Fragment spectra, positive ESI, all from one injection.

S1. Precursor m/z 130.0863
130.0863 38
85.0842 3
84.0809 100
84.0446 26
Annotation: Composition C6H12NO2+; not identified further. Eluted at 0.2 min.
Peak formulas, by exact mass: 84.0446 = C4H6NO+ (loss of C2H6O); 84.0809 = C5H10N+ (loss of CH2O2); 130.0863 = precursor

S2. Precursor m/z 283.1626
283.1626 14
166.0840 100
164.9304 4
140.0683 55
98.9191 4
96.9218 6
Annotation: No annotation. Eluted at 0.3 min.

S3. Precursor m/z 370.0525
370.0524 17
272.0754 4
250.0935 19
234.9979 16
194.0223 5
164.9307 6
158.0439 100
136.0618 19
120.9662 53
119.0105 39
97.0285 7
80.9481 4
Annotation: adenosine 5'-monophosphate, C10H14N5O7P, [M+Na]+, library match (level 2). SMILES Nc1ncnc2c1ncn2C1OC(COP(=O)(O)O)C(O)C1O A positional isomer or stereoisomer could give the same spectrum. Eluted at 0.3 min.
Peak formulas, by exact mass: 97.0285 = C5H5O2+; 119.0105 = C5H4NaO2+; 136.0618 = C5H6N5+ protonated adenine; 370.0524 = precursor

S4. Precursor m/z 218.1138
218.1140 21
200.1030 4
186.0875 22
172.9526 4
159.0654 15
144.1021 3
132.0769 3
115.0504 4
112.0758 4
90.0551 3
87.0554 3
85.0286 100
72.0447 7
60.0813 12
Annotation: Composition C8H16N3O4+; not identified further. Eluted at 0.4 min.
Peak formulas, by exact mass: 60.0813 = C3H10N+; 72.0447 = C3H6NO+; 85.0286 = C4H5O2+; 159.0654 = C7H11O4+ (loss of CH5N3); 186.0875 = C7H12N3O3+ (loss of CH4O); 218.1140 = precursor

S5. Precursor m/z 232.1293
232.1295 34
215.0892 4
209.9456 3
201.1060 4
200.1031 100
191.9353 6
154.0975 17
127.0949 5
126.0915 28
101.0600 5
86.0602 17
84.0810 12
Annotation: Composition C9H18N3O4+; not identified further. Eluted at 0.5 min.
Peak formulas, by exact mass: 84.0810 = C5H10N+; 86.0602 = C4H8NO+; 101.0600 = C5H9O2+; 126.0915 = C7H12NO+; 154.0975 = C7H12N3O+ (loss of C2H6O3); 200.1031 = C8H14N3O3+ (loss of CH4O); 232.1295 = precursor

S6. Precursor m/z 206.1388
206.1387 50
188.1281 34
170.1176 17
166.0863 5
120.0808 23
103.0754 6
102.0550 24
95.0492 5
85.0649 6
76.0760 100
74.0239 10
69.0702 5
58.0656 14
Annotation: [M+H]+, C9H19NO4, CC(C)(CO)C(O)C(=O)NCCCO, Dexpanthenol [level 2]. Eluted at 0.5 min.
Peak formulas, by exact mass: 58.0656 = C3H8N+; 69.0702 = C5H9+; 74.0239 = C2H4NO2+; 76.0760 = C3H10NO+; 85.0649 = C5H9O+; 95.0492 = C6H7O+; 102.0550 = C4H8NO2+ (piece *C(=O)NCCCO); 103.0754 = C5H11O2+ (piece *C(O)C(C)(C)CO); 170.1176 = C9H16NO2+ (loss of 2 H2O); 188.1281 = C9H18NO3+ (loss of H2O); 206.1387 = precursor

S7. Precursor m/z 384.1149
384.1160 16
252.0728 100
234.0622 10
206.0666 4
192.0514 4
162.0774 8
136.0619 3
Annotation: Level 2: S-N6-succinyladenosine | C14H17N5O8 | [M+H]+ | O=C(O)CC(Nc1ncnc2c1ncn2C1OC(CO)C(O)C1O)C(=O)O Regioisomers cannot be ruled out by MS2. Eluted at 0.6 min.
Peak formulas, by exact mass: 136.0619 = C5H6N5+ protonated adenine; 162.0774 = C7H8N5+; 192.0514 = C7H6N5O2+; 234.0622 = C9H8N5O3+; 252.0728 = C9H10N5O4+ (piece *n1cnc2c(NC(CC(=O)O)C(=O)O)ncnc21); 384.1160 = precursor

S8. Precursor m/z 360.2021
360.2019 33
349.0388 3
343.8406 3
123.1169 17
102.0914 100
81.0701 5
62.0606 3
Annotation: Ion C17H30NO7+, likely [M+H]+ of C17H29NO7; structure open. Eluted at 1.1 min.
Peak formulas, by exact mass: 81.0701 = C6H9+; 102.0914 = C5H12NO+; 123.1169 = C9H15+; 360.2019 = precursor
Ranked candidates for C17H29NO7 [M+H]+: CC1(C)CC(OC(=O)CC(CC(=O)O)C(=O)O)CC(C)(C)N1CCO (in silico) 0.13; something else 0.87

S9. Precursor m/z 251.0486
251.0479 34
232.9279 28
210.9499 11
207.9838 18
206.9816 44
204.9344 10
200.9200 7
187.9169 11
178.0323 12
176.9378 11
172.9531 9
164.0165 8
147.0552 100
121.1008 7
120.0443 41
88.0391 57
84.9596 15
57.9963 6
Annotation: Ion C11H11N2O3S+, likely [M+H]+ of C11H10N2O3S; structure open. Eluted at 1.6 min.
Peak formulas, by exact mass: 88.0391 = C3H6NO2+; 120.0443 = C7H6NO+; 147.0552 = C8H7N2O+; 164.0165 = C8H6NOS+ (loss of C3H5NO2); 178.0323 = C9H8NOS+ (loss of C2H3NO2); 251.0479 = precursor
Ranked candidates for C11H10N2O3S [M+H]+: O=C(O)C1CSC2(N1)C(=O)Nc1ccccc12 0.11; O=C(O)C1CSC2Nc3ccccc3C(=O)N21 (in silico) 0.07; O=C(O)C1CSC(c2nc3ccccc3o2)N1 (in silico) 0.06; something else 0.76

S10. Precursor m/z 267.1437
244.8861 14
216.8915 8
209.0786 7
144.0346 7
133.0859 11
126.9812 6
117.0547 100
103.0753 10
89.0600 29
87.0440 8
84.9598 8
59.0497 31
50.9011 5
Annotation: Ion C11H23O7+, likely [M+H]+ of C11H22O7; structure open. Eluted at 2.2 min.
Peak formulas, by exact mass: 59.0497 = C3H7O+; 87.0440 = C4H7O2+; 89.0600 = C4H9O2+; 103.0753 = C5H11O2+; 117.0547 = C5H9O3+; 133.0859 = C6H13O3+
Ranked candidates for C11H22O7 [M+H]+: COC(=O)COCCOCCOCCOCCO 0.26; something else 0.74

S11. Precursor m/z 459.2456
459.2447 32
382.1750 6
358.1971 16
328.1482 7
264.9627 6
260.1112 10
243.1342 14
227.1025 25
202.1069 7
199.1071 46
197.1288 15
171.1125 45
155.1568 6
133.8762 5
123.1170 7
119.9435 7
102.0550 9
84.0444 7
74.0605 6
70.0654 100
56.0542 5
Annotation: Ion C20H35N4O8+, likely [M+H]+ of C20H34N4O8; structure open. Eluted at 2.4 min.
Peak formulas, by exact mass: 70.0654 = C4H8N+; 74.0605 = C3H8NO+; 84.0444 = C4H6NO+; 102.0550 = C4H8NO2+; 123.1170 = C9H15+; 171.1125 = C8H15N2O2+; 197.1288 = C10H17N2O2+; 199.1071 = C9H15N2O3+; 202.1069 = C9H16NO4+; 227.1025 = C10H15N2O4+; 243.1342 = C11H19N2O4+; 260.1112 = C9H16N4O5+•; 358.1971 = C16H28N3O6+; 459.2447 = precursor
Ranked candidates for C20H34N4O8 [M+H]+: CC(C)CC(NC(=O)C(CCC(=O)O)NC(=O)C1CCCN1C(=O)C(N)C(C)O)C(=O)O (in silico) 0.13; CCC(C)C(NC(=O)C(CCC(=O)O)NC(=O)C1CCCN1C(=O)C(N)C(C)O)C(=O)O (in silico) 0.04; something else 0.83

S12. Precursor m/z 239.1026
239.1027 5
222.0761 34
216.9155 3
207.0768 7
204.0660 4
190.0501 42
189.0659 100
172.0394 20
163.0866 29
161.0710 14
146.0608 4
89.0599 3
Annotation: Composition C11H15N2O4+; not identified further. Eluted at 2.4 min.
Peak formulas, by exact mass: 146.0608 = C9H8NO+ (loss of C2H7NO3); 161.0710 = C9H9N2O+ (loss of C2H6O3); 163.0866 = C9H11N2O+ (loss of C2H4O3); 172.0394 = C10H6NO2+ (loss of CH9NO2); 189.0659 = C10H9N2O2+ (loss of CH6O2); 190.0501 = C10H8NO3+ (loss of CH7NO); 204.0660 = C11H10NO3+ (loss of H2O + NH3); 207.0768 = C10H11N2O3+ (loss of CH4O); 222.0761 = C11H12NO4+ (loss of NH3); 239.1027 = precursor

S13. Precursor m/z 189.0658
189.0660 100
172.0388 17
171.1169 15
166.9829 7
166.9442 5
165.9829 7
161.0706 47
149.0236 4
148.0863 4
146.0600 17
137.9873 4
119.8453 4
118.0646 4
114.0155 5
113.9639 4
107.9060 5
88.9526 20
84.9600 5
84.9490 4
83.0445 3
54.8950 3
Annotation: Ion C10H9N2O2+, likely [M+H]+ of C10H8N2O2; structure open. Eluted at 2.5 min.
Peak formulas, by exact mass: 118.0646 = C8H8N+ (loss of C2HNO2); 146.0600 = C9H8NO+ (loss of HNCO); 161.0706 = C9H9N2O+ (loss of CO); 172.0388 = C10H6NO2+ (loss of NH3); 189.0660 = precursor

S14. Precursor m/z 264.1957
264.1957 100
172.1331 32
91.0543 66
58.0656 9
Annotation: Ion C16H26NO2+, likely [M]+ of C16H26NO2; structure open. Eluted at 2.7 min.
Peak formulas, by exact mass: 58.0656 = C3H8N+; 91.0543 = C7H7+; 172.1331 = C9H18NO2+ (loss of C7H8); 264.1957 = precursor
Ranked candidates for C16H26NO2 [M]+: C[N+](C)(CCCCCCC(=O)O)Cc1ccccc1 (in silico) 0.18; something else 0.82

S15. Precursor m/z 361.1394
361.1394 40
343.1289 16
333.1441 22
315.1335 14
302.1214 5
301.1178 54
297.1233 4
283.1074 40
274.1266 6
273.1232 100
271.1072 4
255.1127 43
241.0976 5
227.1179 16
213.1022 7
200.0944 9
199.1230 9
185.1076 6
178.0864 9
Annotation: Ion C18H21N2O6+, likely [M+H]+ of C18H20N2O6; structure open. Eluted at 2.8 min.
Peak formulas, by exact mass: 178.0864 = C10H12NO2+; 185.1076 = C12H13N2+; 199.1230 = C13H15N2+; 213.1022 = C13H13N2O+; 227.1179 = C14H15N2O+; 241.0976 = C14H13N2O2+; 255.1127 = C15H15N2O2+; 271.1072 = C15H15N2O3+ (loss of C3H6O3); 273.1232 = C15H17N2O3+ (loss of C3H4O3); 283.1074 = C16H15N2O3+ (loss of C2H6O3); 297.1233 = C17H17N2O3+ (loss of CH2O2 + H2O); 301.1178 = C16H17N2O4+ (loss of C2H4O2); 315.1335 = C17H19N2O4+ (loss of CH2O2); 333.1441 = C17H21N2O5+ (loss of CO); 343.1289 = C18H19N2O5+ (loss of H2O); 361.1394 = precursor
Ranked candidates for C18H20N2O6 [M+H]+: CC1=C(CCC(=O)O)C(=Cc2[nH]c(C=O)c(C)c2CCC(=O)O)NC1=O (in silico) 0.09; Cc1c(-c2[nH]c(C=O)c(CCC(=O)O)c2C)[nH]c(C=O)c1CCC(=O)O (in silico) 0.03; Cc1c(C=O)[nH]c(-c2[nH]c(C=O)c(C)c2CCC(=O)O)c1CCC(=O)O (in silico) 0.03; something else 0.85

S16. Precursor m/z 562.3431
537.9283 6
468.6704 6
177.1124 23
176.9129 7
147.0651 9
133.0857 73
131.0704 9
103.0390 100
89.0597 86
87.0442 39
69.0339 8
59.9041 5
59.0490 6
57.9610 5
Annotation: Ion C24H52NO13+, likely [M+NH4]+ of C24H48O13; structure open. Likely class: Carboxylic acids and derivatives. Eluted at 2.9 min.
Peak formulas, by exact mass: 59.0490 = C3H7O+; 69.0339 = C4H5O+; 87.0442 = C4H7O2+; 89.0597 = C4H9O2+; 103.0390 = C4H7O3+; 131.0704 = C6H11O3+; 133.0857 = C6H13O3+; 147.0651 = C6H11O4+; 177.1124 = C8H17O4+
Ranked candidates for C24H48O13 [M+NH4]+: CCOC(=O)COCCOCCOCCOCCOCCOCCOCCOCCOCCOCCO (in silico) 0.19; COC(=O)CCOCCOCCOCCOCCOCCOCCOCCOCCOCCOCCO 0.03; something else 0.78

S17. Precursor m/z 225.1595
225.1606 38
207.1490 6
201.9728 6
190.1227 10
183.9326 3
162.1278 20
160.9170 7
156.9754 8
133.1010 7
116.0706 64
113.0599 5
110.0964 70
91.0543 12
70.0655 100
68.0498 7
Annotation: Composition C12H21N2O2+; not identified further. Eluted at 2.9 min.
Peak formulas, by exact mass: 68.0498 = C4H6N+; 70.0655 = C4H8N+; 91.0543 = C7H7+; 110.0964 = C7H12N+; 113.0599 = C6H9O2+; 116.0706 = C5H10NO2+; 133.1010 = C10H13+ (loss of C2H8N2O2); 162.1278 = C11H16N+ (loss of CH5NO2); 190.1227 = C12H16NO+ (loss of H2O + NH3); 207.1490 = C12H19N2O+ (loss of H2O); 225.1606 = precursor

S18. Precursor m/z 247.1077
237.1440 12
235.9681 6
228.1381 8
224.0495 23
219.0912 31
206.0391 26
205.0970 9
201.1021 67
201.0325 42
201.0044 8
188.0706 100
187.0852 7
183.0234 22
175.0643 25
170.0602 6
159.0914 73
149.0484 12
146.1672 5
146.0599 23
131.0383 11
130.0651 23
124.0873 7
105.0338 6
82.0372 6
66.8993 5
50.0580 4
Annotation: Ion C13H15N2O3+, likely [M+H]+ of C13H14N2O3; structure open. Eluted at 3.0 min.
Peak formulas, by exact mass: 105.0338 = C7H5O+; 130.0651 = C9H8N+; 146.0599 = C9H8NO+; 159.0914 = C10H11N2+ (loss of C3H4O3); 170.0602 = C11H8NO+ (loss of C2H7NO2); 188.0706 = C11H10NO2+ (loss of C2H5NO); 201.1021 = C12H13N2O+ (loss of CH2O2); 205.0970 = C11H13N2O2+ (loss of C2H2O)
Ranked candidates for C13H14N2O3 [M+H]+: N-Acetyltryptophan, CC(=O)NC(Cc1c[nH]c2ccccc12)C(=O)O 0.30; CC(=O)C(=O)NCCc1c[nH]c2ccc(O)cc12 (in silico) 0.05; something else 0.65

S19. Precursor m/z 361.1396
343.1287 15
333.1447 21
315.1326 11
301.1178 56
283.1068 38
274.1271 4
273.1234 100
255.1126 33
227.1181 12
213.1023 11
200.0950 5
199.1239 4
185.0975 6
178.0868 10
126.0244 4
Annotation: Ion C18H21N2O6+, likely [M+H]+ of C18H20N2O6; structure open. Eluted at 3.4 min.
Peak formulas, by exact mass: 178.0868 = C10H12NO2+; 213.1023 = C13H13N2O+; 227.1181 = C14H15N2O+; 255.1126 = C15H15N2O2+; 273.1234 = C15H17N2O3+ (loss of C3H4O3); 283.1068 = C16H15N2O3+ (loss of C2H6O3); 301.1178 = C16H17N2O4+ (loss of C2H4O2); 315.1326 = C17H19N2O4+ (loss of CH2O2); 333.1447 = C17H21N2O5+ (loss of CO); 343.1287 = C18H19N2O5+ (loss of H2O)
Ranked candidates for C18H20N2O6 [M+H]+: CC1=C(CCC(=O)O)C(=Cc2[nH]c(C=O)c(C)c2CCC(=O)O)NC1=O (in silico) 0.09; Cc1c(-c2[nH]c(C=O)c(CCC(=O)O)c2C)[nH]c(C=O)c1CCC(=O)O (in silico) 0.03; Cc1c(C=O)[nH]c(-c2[nH]c(C=O)c(C)c2CCC(=O)O)c1CCC(=O)O (in silico) 0.03; something else 0.85

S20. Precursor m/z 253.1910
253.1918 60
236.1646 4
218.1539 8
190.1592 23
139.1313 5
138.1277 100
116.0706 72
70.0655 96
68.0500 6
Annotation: Tentative composition C14H25N2O2+. Eluted at 3.9 min.
Peak formulas, by exact mass: 68.0500 = C4H6N+; 70.0655 = C4H8N+; 116.0706 = C5H10NO2+; 138.1277 = C9H16N+; 190.1592 = C13H20N+ (loss of CH5NO2); 218.1539 = C14H20NO+ (loss of H2O + NH3); 253.1918 = precursor

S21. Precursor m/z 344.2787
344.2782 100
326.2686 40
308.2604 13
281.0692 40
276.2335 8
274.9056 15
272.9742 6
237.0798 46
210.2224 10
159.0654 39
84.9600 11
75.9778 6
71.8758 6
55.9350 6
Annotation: No annotation. Eluted at 4.0 min.

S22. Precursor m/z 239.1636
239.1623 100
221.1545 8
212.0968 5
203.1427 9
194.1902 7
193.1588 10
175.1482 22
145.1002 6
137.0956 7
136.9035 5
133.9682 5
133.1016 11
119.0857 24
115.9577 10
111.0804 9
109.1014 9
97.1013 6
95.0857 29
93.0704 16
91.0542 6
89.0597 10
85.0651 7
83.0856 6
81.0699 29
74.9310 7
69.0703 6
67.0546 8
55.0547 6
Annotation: Unassigned. Eluted at 4.1 min.

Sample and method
Source: Mus musculus
Mass spectrometer: Q Exactive
Sample: extract: methanol-water (4:1); material: serum; method: C18 reverse phase, positive mode, Q Exactive; strain: C57BL/6N; health: healthy; treatment: control (no sleep deprivation)
Dataset: ONR Primary - plasma
Tags: sleep, GNPS, plasma, metabolomics
